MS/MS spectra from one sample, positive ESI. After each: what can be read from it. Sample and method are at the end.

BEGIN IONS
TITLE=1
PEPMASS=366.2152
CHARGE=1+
110.0714 40 C5H8N3+
120.0809 15
129.1024 19
136.0759 14
156.0771 39 C6H10N3O2+
157.0975 13 C7H13N2O2+
166.0614 10 C7H8N3O2+
166.0865 11 C9H12NO2+
185.0923 9 C8H13N2O3+
203.1140 8 C7H15N4O3+
207.1133 15 C11H15N2O2+
223.1557 74 C11H19N4O+
229.1551 10 C11H21N2O3+
235.1193 25 C11H15N4O2+
251.1507 100 C12H19N4O2+
252.1544 8
269.1613 13 C12H21N4O3+ (loss of C5H7NO)
366.2155 10 C17H28N5O4+ (precursor)
END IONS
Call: C17H28N5O4+; most likely C17H27N5O4 as [M+H]+. No structure assigned. Retention 0.6 min.

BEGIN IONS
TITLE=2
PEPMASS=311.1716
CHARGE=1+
110.0714 28 C5H8N3+
116.0707 6 C5H10NO2+
128.1071 8 C7H14NO+
156.0770 100 C6H10N3O2+
157.0802 4
169.1337 22 C9H17N2O+
197.1286 14 C10H17N2O2+
249.1712 3
293.1611 5 C14H21N4O3+ (loss of H2O)
311.1718 13 C14H23N4O4+ (precursor)
END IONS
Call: C14H23N4O4+; most likely C14H22N4O4 as [M+H]+. No structure assigned. Likely class: Carboxylic acids and derivatives. Retention 0.7 min.

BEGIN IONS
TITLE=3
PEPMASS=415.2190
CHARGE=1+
129.1024 14
132.0656 12 C5H10NO3+
136.0759 11
143.0815 10 C6H11N2O2+
155.0817 10 C7H11N2O2+
169.1336 6 C9H17N2O+
171.0766 100 C7H11N2O3+
173.0922 6 C7H13N2O3+
197.1288 11 C10H17N2O2+
203.1027 12 C8H15N2O4+
211.1443 7 C11H19N2O2+
215.1393 10 C10H19N2O3+
245.1135 8 C10H17N2O5+
245.1500 7 C11H21N2O4+
256.1659 14 C12H22N3O3+
284.1608 68 C13H22N3O4+
285.1646 6
415.2208 10 C18H31N4O7+ (precursor)
END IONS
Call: C18H31N4O7+; most likely C18H30N4O7 as [M+H]+. No structure assigned. Retention 1.2 min.

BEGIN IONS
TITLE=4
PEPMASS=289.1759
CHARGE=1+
128.0707 7 C6H10NO2+
129.1024 8
136.0758 8
144.1021 9 C7H14NO2+
152.1072 23 C9H14NO+
158.1178 32 C8H16NO2+
170.1178 100 C9H16NO2+
171.1211 6
186.1127 7 C9H16NO3+
187.1079 6 C8H15N2O3+
203.1393 19 C9H19N2O3+ (loss of C4H6O2)
229.1187 9 C10H17N2O4+ (loss of C3H8O)
229.1550 9 C11H21N2O3+ (loss of C2H4O2)
239.1395 7 C12H19N2O3+ (loss of CH6O2)
247.1656 18 C11H23N2O4+ (loss of C2H2O)
257.1499 14 C12H21N2O4+ (loss of CH4O)
271.1653 6 C13H23N2O4+ (loss of H2O)
289.1762 17 C13H25N2O5+ (precursor)
END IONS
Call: C13H25N2O5+; most likely C13H24N2O5 as [M+H]+. No structure assigned. Retention 1.5 min.

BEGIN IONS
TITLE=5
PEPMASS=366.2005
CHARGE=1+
104.0530 7
110.0714 8 C5H8N3+
120.0809 95
121.0843 5
129.1024 19
136.0759 80
156.0769 6 C6H10N3O2+
219.1495 100 C13H19N2O+
220.1528 7
247.1445 16 C14H19N2O2+
249.1238 29 C13H17N2O3+
249.1601 62 C14H21N2O2+
250.1642 5
251.1506 6
253.1185 21 C12H17N2O4+
267.1343 16 C13H19N2O4+ (loss of C5H9NO)
277.1548 7 C15H21N2O3+ (loss of C3H7NO2)
348.1921 8 C18H26N3O4+ (loss of H2O)
END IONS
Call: C18H28N3O5+; most likely C18H27N3O5 as [M+H]+. No structure assigned. Likely class: Polypeptides. Retention 1.5 min.

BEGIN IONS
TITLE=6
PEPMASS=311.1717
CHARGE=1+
110.0714 35 C5H8N3+
152.0820 91 C7H10N3O+
153.0852 4
180.0769 100 C8H10N3O2+
181.0803 4
198.0874 6 C8H12N3O3+
293.1613 6 C14H21N4O3+ (loss of H2O)
311.1727 10 C14H23N4O4+ (precursor)
END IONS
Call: C14H23N4O4+; most likely C14H22N4O4 as [M+H]+. No structure assigned. Likely class: Carboxylic acids and derivatives. Retention 1.5 min.
Possible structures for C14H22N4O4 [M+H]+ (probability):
0.06 CC(=O)NC(Cc1cnc[nH]1)C(=O)NC(CC(C)C)C(=O)O (in silico)
0.05 CCC(C)C(NC(=O)C(Cc1cnc[nH]1)NC(C)=O)C(=O)O (in silico)
0.89 none of these

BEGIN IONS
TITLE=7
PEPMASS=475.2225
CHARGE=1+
102.0550 6 C4H8NO2+
129.1023 6
150.0585 15 C5H12NO2S+
199.1078 37 C9H15N2O3+
201.1235 8 C9H17N2O3+
215.1030 15 C9H15N2O4+
217.0822 9 C8H13N2O5+
227.1029 100 C10H15N2O4+
229.1185 10 C10H17N2O4+
243.1342 9 C11H19N2O4+
245.0771 34 C9H13N2O6+
247.1291 7 C10H19N2O5+
249.1270 15
316.1508 13 C13H22N3O6+
326.1714 21 C15H24N3O5+
344.1457 15 C14H22N3O7+
358.1615 6 C15H24N3O7+
376.1718 9
END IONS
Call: C20H35N4O7S+; most likely C20H34N4O7S as [M+H]+. No structure assigned. Retention 1.7 min.

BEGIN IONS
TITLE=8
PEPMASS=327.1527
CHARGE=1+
116.0707 13 C5H10NO2+
136.0758 3
183.1494 37 C10H19N2O+
184.1528 6
185.1649 3 C10H21N2O+
211.1443 17 C11H19N2O2+
212.1479 3
213.1599 1
215.1393 2 C10H19N2O3+
223.1055 3 C9H16N2NaO3+
229.1549 6 C11H21N2O3+ (loss of C2H3NaO3)
283.1267 5 C11H20N2NaO5+ (loss of C2H4O)
327.1530 100 C13H24N2NaO6+ (precursor)
END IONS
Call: C13H24N2NaO6+; most likely C13H24N2O6 as [M+Na]+. No structure assigned. Likely class: Carboxylic acids and derivatives. Another ion of the same compound would help confirm this. Retention 1.9 min.

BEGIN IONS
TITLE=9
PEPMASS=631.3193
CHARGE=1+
116.0708 4 C5H10NO2+
183.1494 16 C10H19N2O+
197.1287 4 C10H17N2O2+
211.1444 22 C11H19N2O2+
229.1551 15 C11H21N2O3+
327.1532 100 C11H19N8O4+
328.1568 9
328.2235 26
END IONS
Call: Ion formula C29H43N8O8+; adduct and structure open. Another ion of the same compound would help confirm this. Retention 1.9 min.

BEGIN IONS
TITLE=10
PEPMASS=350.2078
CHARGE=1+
120.0809 91
121.0842 4
129.1023 4
173.1287 8 C8H17N2O2+
187.1443 4 C9H19N2O2+
219.1343 4 C9H19N2O4+
233.1652 100 C14H21N2O+
234.1687 9
237.1236 50 C12H17N2O3+
238.1272 3
251.1369 3
261.1601 16 C15H21N2O2+ (loss of C3H7NO2)
350.2055 13 C18H28N3O4+ (precursor)
END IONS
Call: C18H28N3O4+; most likely C18H27N3O4 as [M+H]+. No structure assigned. Likely class: Polypeptides. Retention 2.1 min.

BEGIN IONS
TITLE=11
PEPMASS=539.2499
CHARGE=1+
110.0714 4 C5H8N3+
120.0810 3
129.1023 7
136.0759 10
233.1288 22 C13H17N2O2+
261.1236 8 C14H17N2O3+
263.1394 10 C14H19N2O3+
279.1343 100 C14H19N2O4+
280.1377 10
442.1974 3
END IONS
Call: C28H35N4O7+; most likely C28H34N4O7 as [M+H]+. No structure assigned. Retention 2.2 min.
Possible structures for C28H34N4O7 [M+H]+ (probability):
0.13 O=C(O)C(Cc1ccc(O)cc1)NC(=O)C1CCCN1C(=O)C(Cc1ccc(O)cc1)NC(=O)C1CCCN1 (in silico)
0.04 O=C(O)C(Cc1ccccc1)NC(=O)C1CC(O)CN1C(=O)C(Cc1ccc(O)cc1)NC(=O)C1CCCN1 (in silico)
0.83 none of these

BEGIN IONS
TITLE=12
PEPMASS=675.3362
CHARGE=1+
129.1024 4
233.1289 15 C13H17N2O2+
245.1136 100 C10H17N2O5+
246.1174 6
261.1238 11 C14H17N2O3+
268.1658 5 C13H22N3O3+
505.2298 8 C24H33N4O8+
END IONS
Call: C32H47N6O10+; most likely C32H46N6O10 as [M+H]+. No structure assigned. Retention 2.2 min.

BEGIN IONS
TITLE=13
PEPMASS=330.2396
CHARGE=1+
104.0529 3
129.1023 3
132.1020 3
136.0758 4
171.1494 100 C9H19N2O+
172.1527 5
185.1650 20 C10H21N2O+
199.1442 31 C10H19N2O2+
213.1599 6 C11H21N2O2+
231.1706 11 C11H23N2O3+ (loss of C5H9NO)
244.1658 5 C11H22N3O3+ (loss of C5H10O)
END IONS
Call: C16H32N3O4+; most likely C16H31N3O4 as [M+H]+. No structure assigned. Retention 2.3 min.
Possible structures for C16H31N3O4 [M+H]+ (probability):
0.25 Val-Val-Ile, CCC(C)C(NC(=O)C(NC(=O)C(N)C(C)C)C(C)C)C(=O)O
0.16 Val-Val-Leu, CC(C)CC(NC(=O)C(NC(=O)C(N)C(C)C)C(C)C)C(=O)O
0.59 none of these

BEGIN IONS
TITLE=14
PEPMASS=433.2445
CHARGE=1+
120.0809 37
129.1023 18
169.1337 100 C9H17N2O+
173.1287 11 C8H17N2O2+
183.1494 9 C10H19N2O+
197.1286 75 C10H17N2O2+
201.1235 9 C9H17N2O3+
217.1339 13 C13H17N2O+
233.1498 13 C10H21N2O4+
237.1237 44 C12H17N2O3+
241.1298 20 C10H17N4O3+
244.1657 10 C11H22N3O3+
245.1288 12 C14H17N2O2+
247.1443 13 C14H19N2O2+
269.1250 11 C11H17N4O4+
287.1355 16 C11H19N4O5+
344.1971 12 C19H26N3O3+ (loss of C3H7NO2)
433.2454 11 C22H33N4O5+ (precursor)
END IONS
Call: C22H33N4O5+; most likely C22H32N4O5 as [M+H]+. No structure assigned. Likely class: Polypeptides. Retention 2.3 min.
Possible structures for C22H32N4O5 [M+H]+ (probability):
0.10 CC(NC(=O)C(Cc1ccccc1)NC(=O)C(NC(=O)C1CCCN1)C(C)C)C(=O)O (in silico)
0.90 none of these

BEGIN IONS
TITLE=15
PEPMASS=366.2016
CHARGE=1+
100.0758 5 C5H10NO+
120.0809 17
128.1071 27 C7H14NO+
129.1024 7
136.0759 13
138.0914 3
155.1181 5 C8H15N2O+
166.0865 22 C9H12NO2+
173.1287 100 C8H17N2O2+
174.1319 5
183.1130 3
201.1235 45 C9H17N2O3+
207.1131 13 C11H15N2O2+
221.1290 4
249.1238 5 C13H17N2O3+
267.1342 33 C13H19N2O4+ (loss of C5H9NO)
268.1380 4
277.1186 5 C14H17N2O4+ (loss of C4H11NO)
END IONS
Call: C18H28N3O5+; most likely C18H27N3O5 as [M+H]+. No structure assigned. Likely class: Polypeptides. Retention 2.3 min.
Possible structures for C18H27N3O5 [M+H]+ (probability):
0.44 Val-Thr-Phe, CC(C)C(N)C(=O)NC(C(=O)NC(Cc1ccccc1)C(=O)O)C(C)O
0.56 none of these

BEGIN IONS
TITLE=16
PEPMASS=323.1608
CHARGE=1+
118.0863 41 C5H12NO2+
120.0809 7
136.0758 68
146.0966 3
178.0864 100 C10H12NO2+
179.0898 6
192.1020 9 C11H14NO2+
206.0814 9 C11H12NO3+
END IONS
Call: C16H23N2O5+; most likely C16H22N2O5 as [M+H]+. No structure assigned. Likely class: Carboxylic acids and derivatives. Retention 2.4 min.

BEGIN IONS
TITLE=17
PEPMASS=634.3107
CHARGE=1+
102.0550 4
110.0714 7 C5H8N3+
120.0809 17
129.1024 12
136.0760 5
148.0607 14 C5H10NO4+
155.0814 3
181.0974 4 C9H13N2O2+
183.1495 3
201.1237 3
209.0925 10 C10H13N2O3+
233.1653 29 C14H21N2O+
245.1136 100 C10H17N2O5+
246.1168 6
261.1602 14 C15H21N2O2+
END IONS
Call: Ion formula C30H44N5O10+; adduct and structure open. Likely class: Polypeptides. Retention 2.5 min.

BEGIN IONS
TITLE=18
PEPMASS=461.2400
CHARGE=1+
110.0714 4
120.0810 4
129.1024 7
157.0974 12 C7H13N2O2+
159.0920 3
173.1288 4
187.1443 3
205.1009 11 C16H13+
215.1394 5 C10H19N2O3+
217.0824 3
229.1550 100 C11H21N2O3+
230.1586 8
END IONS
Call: Ion formula C23H33N4O6+; adduct and structure open. Another ion of the same compound would help confirm this. Retention 2.6 min.

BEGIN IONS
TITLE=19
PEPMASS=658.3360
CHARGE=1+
110.0714 2 C5H8N3+
116.0707 2 C5H10NO2+
120.0809 2
129.1024 3
157.1088 1 C6H13N4O+
158.0928 2 C6H12N3O2+
175.1192 11 C6H15N4O2+
183.1491 3 C10H19N2O+
197.1288 1 C10H17N2O2+
211.1443 4 C11H19N2O2+
274.0854 2
343.1440 2 C22H19N2O2+
368.2298 13
371.1389 6
385.2568 4
482.2712 3
640.3254 2 C32H43FN7O6+ (loss of H2O)
658.3348 100 C32H45FN7O7+ (precursor)
END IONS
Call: Formula C32H44FN7O7 ([M+H]+), rings plus double bonds: 14. No structure assigned. Retention 2.6 min.

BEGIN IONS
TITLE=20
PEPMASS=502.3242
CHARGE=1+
129.1024 32
132.1021 22 C6H14NO2+
155.1180 29 C8H15N2O+
171.1131 33 C8H15N2O2+
173.1287 35 C8H17N2O2+
183.1132 30 C9H15N2O2+
201.1236 80 C9H17N2O3+
231.1708 42 C11H23N2O3+
240.1347 33 C11H18N3O3+
241.0823 34 C10H13N2O5+
245.1864 55 C12H25N2O3+
254.1503 100 C12H20N3O3+
259.0931 61 C10H15N2O6+
272.1609 63 C12H22N3O4+
325.2239 98 C16H29N4O3+
343.2344 25 C16H31N4O4+
353.2191 48 C17H29N4O4+
371.2294 23 C17H31N4O5+
END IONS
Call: C23H44N5O7+; most likely C23H43N5O7 as [M+H]+. No structure assigned. Retention 2.7 min.

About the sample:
Species: Pseudomonas sp. GM80
Acquired on: Q Exactive
This injection: extract: methanol-water (1:1); medium: R2A; material: culture supernatant; method: C18 reverse phase, positive mode, Q Exactive; strain: Pseudomonas sp. GM80
Data set: Populus trees 153 microbial isolates
Repository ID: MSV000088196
